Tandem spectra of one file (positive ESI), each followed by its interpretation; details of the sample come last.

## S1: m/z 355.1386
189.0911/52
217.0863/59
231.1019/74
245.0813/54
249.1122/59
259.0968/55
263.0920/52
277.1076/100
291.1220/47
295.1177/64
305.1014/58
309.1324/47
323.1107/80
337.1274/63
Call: Likely formula C17H22O8 ([M+H]+, ion C17H23O8+). Eluted at 13.9 min.
Peaks:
  305.1014 = C16H17O6+ loss of CH6O2
  295.1177 = C15H19O6+ loss of C2H4O2
  291.1220 = C16H19O5+ loss of CH2O2 + H2O
  277.1076 = C15H17O5+ loss of C2H6O3
  263.0920 = C14H15O5+ loss of C3H8O3
  259.0968 = C15H15O4+ loss of C2H8O4
  249.1122 = C14H17O4+
  245.0813 = C14H13O4+
  231.1019 = C14H15O3+
  217.0863 = C13H13O3+
  189.0911 = C12H13O2+

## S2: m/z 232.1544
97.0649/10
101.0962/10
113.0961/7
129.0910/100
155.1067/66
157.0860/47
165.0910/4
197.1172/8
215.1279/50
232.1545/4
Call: Composition C11H22NO4+; not identified further. Eluted at 13.9 min.
Peaks:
  232.1545 = C11H22NO4+ (precursor)
  215.1279 = C11H19O4+ loss of NH3
  197.1172 = C11H17O3+ loss of H2O + NH3
  165.0910 = C10H13O2+ loss of CH9NO2
  157.0860 = C8H13O3+ loss of C3H9NO
  155.1067 = C9H15O2+ loss of C2H7NO2
  129.0910 = C7H13O2+
  113.0961 = C7H13O+
  101.0962 = C6H13O+
  97.0649 = C6H9O+

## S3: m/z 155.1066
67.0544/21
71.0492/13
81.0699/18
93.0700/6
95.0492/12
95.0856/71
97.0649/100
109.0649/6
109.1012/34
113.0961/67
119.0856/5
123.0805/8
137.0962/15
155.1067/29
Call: Composition C9H15O2+; not identified further. Possibly an in-source product of S2. Eluted at 13.9 min.
Peaks:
  155.1067 = C9H15O2+ (precursor)
  137.0962 = C9H13O+ loss of H2O
  123.0805 = C8H11O+ loss of CH4O
  119.0856 = C9H11+ loss of 2 H2O
  113.0961 = C7H13O+ loss of C2H2O
  109.1012 = C8H13+ loss of CH2O2
  109.0649 = C7H9O+ loss of C2H6O
  97.0649 = C6H9O+ loss of C3H6O
  95.0856 = C7H11+ loss of C2H4O2
  95.0492 = C6H7O+ loss of C3H8O
  93.0700 = C7H9+ loss of C2H6O2
  81.0699 = C6H9+ loss of C3H6O2
  71.0492 = C4H7O+ loss of C5H8O
  67.0544 = C5H7+ loss of C4H8O2

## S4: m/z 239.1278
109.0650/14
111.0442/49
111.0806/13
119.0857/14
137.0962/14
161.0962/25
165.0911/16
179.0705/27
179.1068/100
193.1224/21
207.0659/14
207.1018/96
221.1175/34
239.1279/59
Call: Composition C13H19O4+; not identified further. Eluted at 13.9 min.
Peaks:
  239.1279 = C13H19O4+ (precursor)
  221.1175 = C13H17O3+ loss of H2O
  207.1018 = C12H15O3+ loss of CH4O
  193.1224 = C12H17O2+ loss of CH2O2
  179.1068 = C11H15O2+ loss of C2H4O2
  179.0705 = C10H11O3+ loss of C3H8O
  165.0911 = C10H13O2+ loss of C3H6O2
  161.0962 = C11H13O+ loss of C2H6O3
  137.0962 = C9H13O+
  119.0857 = C9H11+
  111.0806 = C7H11O+
  111.0442 = C6H7O2+
  109.0650 = C7H9O+

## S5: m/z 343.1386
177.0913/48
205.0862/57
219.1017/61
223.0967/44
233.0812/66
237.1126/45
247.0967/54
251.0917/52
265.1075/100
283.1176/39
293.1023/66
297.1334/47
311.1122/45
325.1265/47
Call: Likely formula C16H22O8 ([M+H]+, ion C16H23O8+). Eluted at 13.9 min.
Peaks:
  311.1122 = C15H19O7+ loss of CH4O
  297.1334 = C15H21O6+ loss of CH2O2
  293.1023 = C15H17O6+ loss of CH6O2
  283.1176 = C14H19O6+ loss of C2H4O2
  265.1075 = C14H17O5+ loss of C2H6O3
  251.0917 = C13H15O5+ loss of C3H8O3
  247.0967 = C14H15O4+ loss of C2H8O4
  237.1126 = C13H17O4+
  233.0812 = C13H13O4+
  223.0967 = C12H15O4+
  219.1017 = C13H15O3+
  205.0862 = C12H13O3+
  177.0913 = C11H13O2+

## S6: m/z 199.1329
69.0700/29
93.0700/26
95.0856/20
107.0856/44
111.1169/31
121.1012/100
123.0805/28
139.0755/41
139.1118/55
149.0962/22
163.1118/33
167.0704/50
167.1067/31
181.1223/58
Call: Likely formula C11H18O3 ([M+H]+, ion C11H19O3+). Eluted at 13.9 min.
Peaks:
  181.1223 = C11H17O2+ loss of H2O
  167.1067 = C10H15O2+ loss of CH4O
  163.1118 = C11H15O+ loss of 2 H2O
  149.0962 = C10H13O+ loss of CH6O2
  139.1118 = C9H15O+ loss of C2H4O2
  139.0755 = C8H11O2+ loss of C3H8O
  123.0805 = C8H11O+ loss of C3H8O2
  121.1012 = C9H13+ loss of C2H6O3
  111.1169 = C8H15+ loss of C3H4O3
  107.0856 = C8H11+ loss of C3H8O3
  95.0856 = C7H11+
  93.0700 = C7H9+
  69.0700 = C5H9+

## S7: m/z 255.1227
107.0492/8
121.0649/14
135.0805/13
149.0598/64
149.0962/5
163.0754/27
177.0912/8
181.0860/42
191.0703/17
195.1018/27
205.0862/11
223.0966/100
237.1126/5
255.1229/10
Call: Likely formula C13H18O5 ([M+H]+, ion C13H19O5+). Eluted at 13.9 min.
Peaks:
  255.1229 = C13H19O5+ (precursor)
  237.1126 = C13H17O4+ loss of H2O
  223.0966 = C12H15O4+ loss of CH4O
  205.0862 = C12H13O3+ loss of CH6O2
  195.1018 = C11H15O3+ loss of C2H4O2
  191.0703 = C11H11O3+ loss of C2H8O2
  181.0860 = C10H13O3+ loss of C3H6O2
  177.0912 = C11H13O2+ loss of C2H6O3
  163.0754 = C10H11O2+ loss of C3H8O3
  149.0962 = C10H13O+
  149.0598 = C9H9O2+
  135.0805 = C9H11O+
  121.0649 = C8H9O+
  107.0492 = C7H7O+

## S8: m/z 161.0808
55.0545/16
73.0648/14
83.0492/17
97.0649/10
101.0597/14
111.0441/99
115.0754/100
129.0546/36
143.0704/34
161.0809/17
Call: Composition C7H13O4+; not identified further. May be an in-source fragment. Eluted at 14.0 min.
Peaks:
  161.0809 = C7H13O4+ (precursor)
  143.0704 = C7H11O3+ loss of H2O
  129.0546 = C6H9O3+ loss of CH4O
  115.0754 = C6H11O2+ loss of CH2O2
  111.0441 = C6H7O2+ loss of CH6O2
  101.0597 = C5H9O2+ loss of C2H4O2
  97.0649 = C6H9O+ loss of CH2O2 + H2O
  83.0492 = C5H7O+ loss of C2H6O3
  73.0648 = C4H9O+ loss of C3H4O3
  55.0545 = C4H7+

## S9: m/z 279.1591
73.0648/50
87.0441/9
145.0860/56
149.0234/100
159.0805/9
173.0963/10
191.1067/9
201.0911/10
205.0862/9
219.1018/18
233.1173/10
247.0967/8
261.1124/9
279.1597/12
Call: Likely formula C16H22O4 ([M+H]+, ion C16H23O4+). Eluted at 14.0 min.
Peaks:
  279.1597 = C16H23O4+ (precursor)
  233.1173 = C14H17O3+ loss of C2H6O
  219.1018 = C13H15O3+ loss of C3H8O
  205.0862 = C12H13O3+ loss of C4H10O
  201.0911 = C13H13O2+ loss of C3H10O2
  191.1067 = C12H15O2+ loss of C4H8O2
  173.0963 = C12H13O+
  159.0805 = C11H11O+
  149.0234 = C8H5O3+
  145.0860 = C7H13O3+
  87.0441 = C4H7O2+
  73.0648 = C4H9O+
Candidates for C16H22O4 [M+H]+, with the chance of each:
  Dibutyl phthalate, CCCCOC(=O)c1ccccc1C(=O)OCCCC, p=0.16
  COC(=O)C(C)(C)c1ccc(C(C)(C)C(=O)OC)cc1, p=0.05
  none of these, p=0.79

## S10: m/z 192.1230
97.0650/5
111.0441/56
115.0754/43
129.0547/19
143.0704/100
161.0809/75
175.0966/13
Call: Composition C8H18NO4+; not identified further. Eluted at 14.0 min.
Peaks:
  175.0966 = C8H15O4+ loss of NH3
  161.0809 = C7H13O4+ loss of CH5N
  143.0704 = C7H11O3+ loss of CH7NO
  129.0547 = C6H9O3+ loss of C2H9NO
  115.0754 = C6H11O2+ loss of C2H7NO2
  111.0441 = C6H7O2+ loss of C2H11NO2
  97.0650 = C6H9O+ loss of C2H9NO3

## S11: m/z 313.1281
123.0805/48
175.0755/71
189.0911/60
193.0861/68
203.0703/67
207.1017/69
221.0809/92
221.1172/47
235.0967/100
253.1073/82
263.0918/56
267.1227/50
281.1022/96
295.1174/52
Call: Likely formula C15H20O7 ([M+H]+, ion C15H21O7+). Eluted at 14.0 min.
Peaks:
  295.1174 = C15H19O6+ loss of H2O
  281.1022 = C14H17O6+ loss of CH4O
  267.1227 = C14H19O5+ loss of CH2O2
  263.0918 = C14H15O5+ loss of CH6O2
  253.1073 = C13H17O5+ loss of C2H4O2
  235.0967 = C13H15O4+ loss of C2H6O3
  221.1172 = C13H17O3+ loss of C2H4O4
  221.0809 = C12H13O4+ loss of C3H8O3
  207.1017 = C12H15O3+
  203.0703 = C12H11O3+
  193.0861 = C11H13O3+
  189.0911 = C12H13O2+
  175.0755 = C11H11O2+
  123.0805 = C8H11O+

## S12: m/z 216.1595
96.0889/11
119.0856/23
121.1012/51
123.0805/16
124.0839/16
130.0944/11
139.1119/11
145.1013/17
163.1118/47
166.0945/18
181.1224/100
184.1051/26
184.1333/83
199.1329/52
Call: Composition C11H22NO3+; not identified further. Eluted at 14.0 min.
Peaks:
  199.1329 = C11H19O3+ loss of NH3
  184.1333 = C10H18NO2+ loss of CH4O
  181.1224 = C11H17O2+ loss of H2O + NH3
  163.1118 = C11H15O+ loss of 2 H2O + NH3
  145.1013 = C11H13+ loss of H9NO3
  139.1119 = C9H15O+ loss of C2H7NO2
  123.0805 = C8H11O+ loss of C3H11NO2
  121.1012 = C9H13+ loss of C2H9NO3
  119.0856 = C9H11+ loss of C2H11NO3

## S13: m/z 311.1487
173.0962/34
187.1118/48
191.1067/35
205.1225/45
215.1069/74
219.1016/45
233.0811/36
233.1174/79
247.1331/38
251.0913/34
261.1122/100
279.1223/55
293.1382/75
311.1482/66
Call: Likely formula C16H22O6 ([M+H]+, ion C16H23O6+). Eluted at 14.0 min.
Peaks:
  311.1482 = C16H23O6+ (precursor)
  293.1382 = C16H21O5+ loss of H2O
  279.1223 = C15H19O5+ loss of CH4O
  261.1122 = C15H17O4+ loss of CH6O2
  251.0913 = C13H15O5+ loss of C3H8O
  247.1331 = C15H19O3+ loss of CH2O2 + H2O
  233.1174 = C14H17O3+ loss of C2H6O3
  233.0811 = C13H13O4+ loss of C3H10O2
  219.1016 = C13H15O3+ loss of C3H8O3
  215.1069 = C14H15O2+ loss of C2H8O4
  205.1225 = C13H17O2+
  191.1067 = C12H15O2+
  187.1118 = C13H15O+
  173.0962 = C12H13O+

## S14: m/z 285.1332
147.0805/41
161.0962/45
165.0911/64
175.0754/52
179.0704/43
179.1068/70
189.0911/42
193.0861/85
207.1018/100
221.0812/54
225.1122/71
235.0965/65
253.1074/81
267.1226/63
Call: Likely formula C14H20O6 ([M+H]+, ion C14H21O6+). Eluted at 14.1 min.
Peaks:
  267.1226 = C14H19O5+ loss of H2O
  253.1074 = C13H17O5+ loss of CH4O
  235.0965 = C13H15O4+ loss of CH6O2
  225.1122 = C12H17O4+ loss of C2H4O2
  221.0812 = C12H13O4+ loss of C2H8O2
  207.1018 = C12H15O3+ loss of C2H6O3
  193.0861 = C11H13O3+ loss of C3H8O3
  189.0911 = C12H13O2+ loss of C2H8O4
  179.1068 = C11H15O2+
  179.0704 = C10H11O3+
  175.0754 = C11H11O2+
  165.0911 = C10H13O2+
  161.0962 = C11H13O+
  147.0805 = C10H11O+

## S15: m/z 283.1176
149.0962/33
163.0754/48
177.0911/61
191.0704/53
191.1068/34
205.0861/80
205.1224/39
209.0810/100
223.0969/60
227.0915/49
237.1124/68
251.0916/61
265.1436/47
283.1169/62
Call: Composition C14H19O6+; not identified further. Eluted at 14.1 min.
Peaks:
  283.1169 = C14H19O6+ (precursor)
  251.0916 = C13H15O5+ loss of CH4O
  237.1124 = C13H17O4+ loss of CH2O2
  227.0915 = C11H15O5+ loss of C3H4O
  223.0969 = C12H15O4+ loss of C2H4O2
  209.0810 = C11H13O4+ loss of C3H6O2
  205.1224 = C13H17O2+ loss of CH2O4
  205.0861 = C12H13O3+ loss of C2H6O3
  191.1068 = C12H15O2+ loss of C2H4O4
  191.0704 = C11H11O3+ loss of C3H8O3
  177.0911 = C11H13O2+
  163.0754 = C10H11O2+
  149.0962 = C10H13O+

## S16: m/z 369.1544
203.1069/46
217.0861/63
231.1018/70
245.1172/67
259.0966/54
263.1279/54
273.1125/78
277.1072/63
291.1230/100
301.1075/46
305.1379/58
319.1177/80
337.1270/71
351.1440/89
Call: Likely formula C18H24O8 ([M+H]+, ion C18H25O8+). Eluted at 14.1 min.
Peaks:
  351.1440 = C18H23O7+ loss of H2O
  319.1177 = C17H19O6+ loss of CH6O2
  305.1379 = C17H21O5+ loss of CH2O2 + H2O
  301.1075 = C17H17O5+ loss of CH8O3
  291.1230 = C16H19O5+ loss of C2H6O3
  277.1072 = C15H17O5+ loss of C3H8O3
  273.1125 = C16H17O4+ loss of C2H8O4
  263.1279 = C15H19O4+
  259.0966 = C15H15O4+
  245.1172 = C15H17O3+
  231.1018 = C14H15O3+
  217.0861 = C13H13O3+
  203.1069 = C13H15O2+

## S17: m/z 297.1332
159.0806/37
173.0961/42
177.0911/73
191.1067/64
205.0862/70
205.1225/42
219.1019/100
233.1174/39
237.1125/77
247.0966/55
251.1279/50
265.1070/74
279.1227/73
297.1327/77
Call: Likely formula C15H20O6 ([M+H]+, ion C15H21O6+). Eluted at 14.1 min.
Peaks:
  297.1327 = C15H21O6+ (precursor)
  279.1227 = C15H19O5+ loss of H2O
  265.1070 = C14H17O5+ loss of CH4O
  251.1279 = C14H19O4+ loss of CH2O2
  247.0966 = C14H15O4+ loss of CH6O2
  237.1125 = C13H17O4+ loss of C2H4O2
  233.1174 = C14H17O3+ loss of CH2O2 + H2O
  219.1019 = C13H15O3+ loss of C2H6O3
  205.1225 = C13H17O2+ loss of C2H4O4
  205.0862 = C12H13O3+ loss of C3H8O3
  191.1067 = C12H15O2+
  177.0911 = C11H13O2+
  173.0961 = C12H13O+
  159.0806 = C11H11O+

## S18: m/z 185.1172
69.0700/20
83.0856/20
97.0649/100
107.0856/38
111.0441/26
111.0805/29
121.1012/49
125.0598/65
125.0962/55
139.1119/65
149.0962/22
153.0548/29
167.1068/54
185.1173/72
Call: Composition C10H17O3+; not identified further. Eluted at 14.1 min.
Peaks:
  185.1173 = C10H17O3+ (precursor)
  167.1068 = C10H15O2+ loss of H2O
  149.0962 = C10H13O+ loss of 2 H2O
  139.1119 = C9H15O+ loss of CH2O2
  125.0962 = C8H13O+ loss of C2H4O2
  125.0598 = C7H9O2+ loss of C3H8O
  121.1012 = C9H13+ loss of CH2O2 + H2O
  111.0805 = C7H11O+ loss of C3H6O2
  111.0441 = C6H7O2+ loss of C4H10O
  107.0856 = C8H11+ loss of C2H6O3
  97.0649 = C6H9O+ loss of C4H8O2
  83.0856 = C6H11+
  69.0700 = C5H9+

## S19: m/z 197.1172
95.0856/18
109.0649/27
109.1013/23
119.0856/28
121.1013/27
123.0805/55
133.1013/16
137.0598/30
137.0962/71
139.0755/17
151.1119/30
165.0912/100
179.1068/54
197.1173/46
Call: Composition C11H17O3+; not identified further. Eluted at 14.1 min.
Peaks:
  197.1173 = C11H17O3+ (precursor)
  179.1068 = C11H15O2+ loss of H2O
  165.0912 = C10H13O2+ loss of CH4O
  151.1119 = C10H15O+ loss of CH2O2
  139.0755 = C8H11O2+ loss of C3H6O
  137.0962 = C9H13O+ loss of C2H4O2
  137.0598 = C8H9O2+ loss of C3H8O
  133.1013 = C10H13+ loss of CH2O2 + H2O
  123.0805 = C8H11O+ loss of C3H6O2
  121.1013 = C9H13+ loss of C2H4O3
  119.0856 = C9H11+ loss of C2H6O3
  109.1013 = C8H13+ loss of C3H4O3
  109.0649 = C7H9O+ loss of C4H8O2
  95.0856 = C7H11+

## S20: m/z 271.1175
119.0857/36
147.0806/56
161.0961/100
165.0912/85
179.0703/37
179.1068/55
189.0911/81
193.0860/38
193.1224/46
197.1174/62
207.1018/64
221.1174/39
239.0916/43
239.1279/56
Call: Composition C13H19O6+; not identified further. Eluted at 14.1 min.
Peaks:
  239.0916 = C12H15O5+ loss of CH4O
  207.1018 = C12H15O3+ loss of CH2O2 + H2O
  197.1174 = C11H17O3+ loss of C2H2O3
  193.1224 = C12H17O2+ loss of CH2O4
  193.0860 = C11H13O3+ loss of C2H6O3
  189.0911 = C12H13O2+ loss of CH6O4
  179.1068 = C11H15O2+ loss of C2H4O4
  179.0703 = C10H11O3+ loss of C3H8O3
  165.0912 = C10H13O2+
  161.0961 = C11H13O+
  147.0806 = C10H11O+
  119.0857 = C9H11+

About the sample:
Source given for the study: environmental samples
Run details: method: laboratory 24; extract: PPL solid-phase extraction; material: algae extract 45% in marine DOM
Title: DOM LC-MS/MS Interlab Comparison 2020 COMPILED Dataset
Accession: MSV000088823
